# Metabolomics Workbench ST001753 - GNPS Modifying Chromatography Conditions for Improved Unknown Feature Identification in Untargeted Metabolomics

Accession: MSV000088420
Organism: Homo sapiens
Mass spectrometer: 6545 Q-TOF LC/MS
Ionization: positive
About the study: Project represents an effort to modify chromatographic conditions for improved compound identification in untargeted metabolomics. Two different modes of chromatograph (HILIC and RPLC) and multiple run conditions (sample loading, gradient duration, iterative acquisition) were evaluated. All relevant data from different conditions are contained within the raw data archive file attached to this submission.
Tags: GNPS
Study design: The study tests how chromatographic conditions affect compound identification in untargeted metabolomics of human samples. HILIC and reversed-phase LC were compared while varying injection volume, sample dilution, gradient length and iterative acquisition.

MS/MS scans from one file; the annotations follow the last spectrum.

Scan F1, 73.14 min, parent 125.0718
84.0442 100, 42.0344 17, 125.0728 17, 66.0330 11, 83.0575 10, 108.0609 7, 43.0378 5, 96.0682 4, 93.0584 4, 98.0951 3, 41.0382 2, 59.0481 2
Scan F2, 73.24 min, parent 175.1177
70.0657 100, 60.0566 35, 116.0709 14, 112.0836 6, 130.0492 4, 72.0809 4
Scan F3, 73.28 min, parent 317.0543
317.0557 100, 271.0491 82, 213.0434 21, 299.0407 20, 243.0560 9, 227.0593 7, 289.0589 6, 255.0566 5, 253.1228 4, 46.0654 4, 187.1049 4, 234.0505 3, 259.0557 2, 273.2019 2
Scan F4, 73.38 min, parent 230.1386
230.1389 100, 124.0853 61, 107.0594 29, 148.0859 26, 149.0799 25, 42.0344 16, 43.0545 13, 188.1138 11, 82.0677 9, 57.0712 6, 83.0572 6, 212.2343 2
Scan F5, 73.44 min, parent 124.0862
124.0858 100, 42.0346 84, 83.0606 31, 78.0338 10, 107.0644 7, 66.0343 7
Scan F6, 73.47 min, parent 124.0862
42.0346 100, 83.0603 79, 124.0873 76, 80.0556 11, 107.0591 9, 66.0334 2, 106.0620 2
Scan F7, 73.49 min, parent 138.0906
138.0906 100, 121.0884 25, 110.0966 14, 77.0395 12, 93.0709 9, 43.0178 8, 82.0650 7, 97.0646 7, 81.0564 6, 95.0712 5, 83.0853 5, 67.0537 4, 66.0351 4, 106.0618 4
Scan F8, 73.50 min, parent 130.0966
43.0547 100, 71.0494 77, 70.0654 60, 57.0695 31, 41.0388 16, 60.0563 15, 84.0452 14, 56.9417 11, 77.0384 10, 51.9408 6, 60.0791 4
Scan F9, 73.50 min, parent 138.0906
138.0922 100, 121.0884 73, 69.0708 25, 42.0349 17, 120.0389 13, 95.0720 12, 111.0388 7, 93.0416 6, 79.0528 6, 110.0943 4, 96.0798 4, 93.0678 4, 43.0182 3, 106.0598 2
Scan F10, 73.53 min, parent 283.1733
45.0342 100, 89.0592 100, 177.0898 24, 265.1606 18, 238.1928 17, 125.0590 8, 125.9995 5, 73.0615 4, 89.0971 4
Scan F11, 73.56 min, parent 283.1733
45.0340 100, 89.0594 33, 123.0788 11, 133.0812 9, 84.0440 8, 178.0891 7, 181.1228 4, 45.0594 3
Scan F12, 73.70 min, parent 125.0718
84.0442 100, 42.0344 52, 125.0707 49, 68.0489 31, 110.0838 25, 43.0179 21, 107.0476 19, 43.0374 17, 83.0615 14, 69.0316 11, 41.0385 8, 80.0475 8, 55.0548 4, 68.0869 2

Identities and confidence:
F1 (125.0718): Composition C6H9N2O+; not identified further.
F2 (175.1177): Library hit: Arginine; C6H14N4O2; [M+H]+; C(N)(CCCNC(=N)N)C(=O)O.
F3 (317.0543): Formula only (level 4): C16H7F3N2O2, [M+H]+.
F4 (230.1386): Fragment formulas: 124.0853 C6H10N3+, 107.0594 C6H7N2+. Composition C12H16N5+; not identified further.
F5 (124.0862): Composition C6H10N3+; not identified further. May be an in-source fragment.
F6 (124.0862): Composition C6H10N3+; not identified further.
F7 (138.0906): Composition C8H12NO+; not identified further.
Chance of each structure: 2,4,6-Trimethylpyridine 1-oxide, Cc1cc(C)[n+]([O-])c(C)c1 as [M+H]+: 0.24; 1-hydroxy-2,4,5-trimethylpyridin-1-ium, Cc1cc(C)[n+](O)cc1C as [M]+: 0.13; 1-hydroxy-2,3,6-trimethylpyridin-1-ium, Cc1ccc(C)[n+](O)c1C as [M]+: 0.09; 1-hydroxy-2,3,4-trimethylpyridin-1-ium, Cc1cc[n+](O)c(C)c1C as [M]+: 0.07; 2,3,5-trimethyl-1-oxidopyridin-1-ium, Cc1cc(C)c(C)[n+]([O-])c1 as [M+H]+: 0.04; other: 0.43
F8 (130.0966): Peaks explained: 71.0494 C4H7O+, 70.0654 C4H8N+, 43.0547 C3H7+. Ion C5H12N3O+, likely [M+H]+ of C5H11N3O; structure open.
Chance of each structure: 4-guanidinobutanal, N=C(N)NCCCC=O as [M+H]+: 0.34; 1-(diaminomethylidene)pyrrolidin-1-ium-2-ol, NC(N)=[N+]1CCCC1O as [M+H]+: 0.11; other: 0.55
F9 (138.0906): Assigned ions: 79.0528 C6H7+, 69.0708 C5H9+, 42.0349 C2H4N+. Composition C8H12NO+; not identified further.
Chance of each structure: 2,4,6-Trimethylpyridine 1-oxide, Cc1cc(C)[n+]([O-])c(C)c1 as [M+H]+: 0.24; 1-hydroxy-2,4,5-trimethylpyridin-1-ium, Cc1cc(C)[n+](O)cc1C as [M]+: 0.13; 1-hydroxy-2,3,6-trimethylpyridin-1-ium, Cc1ccc(C)[n+](O)c1C as [M]+: 0.09; 1-hydroxy-2,3,4-trimethylpyridin-1-ium, Cc1cc[n+](O)c(C)c1C as [M]+: 0.07; 2,3,5-trimethyl-1-oxidopyridin-1-ium, Cc1cc(C)c(C)[n+]([O-])c1 as [M+H]+: 0.04; other: 0.43
F10 (283.1733): [M+H]+ of C12H26O7: Hexaethylene glycol, OCCOCCOCCOCCOCCOCCO.
Chance of each structure for C12H26O7 [M+H]+: Hexaethylene glycol, OCCOCCOCCOCCOCCOCCO: 0.93; other: 0.07
F11 (283.1733): [M+H]+ of C12H26O7: Hexaethylene glycol, OCCOCCOCCOCCOCCOCCO.
Chance of each structure for C12H26O7 [M+H]+: Hexaethylene glycol, OCCOCCOCCOCCOCCOCCO: 0.93; other: 0.07
F12 (125.0718): Composition C6H9N2O+; not identified further.
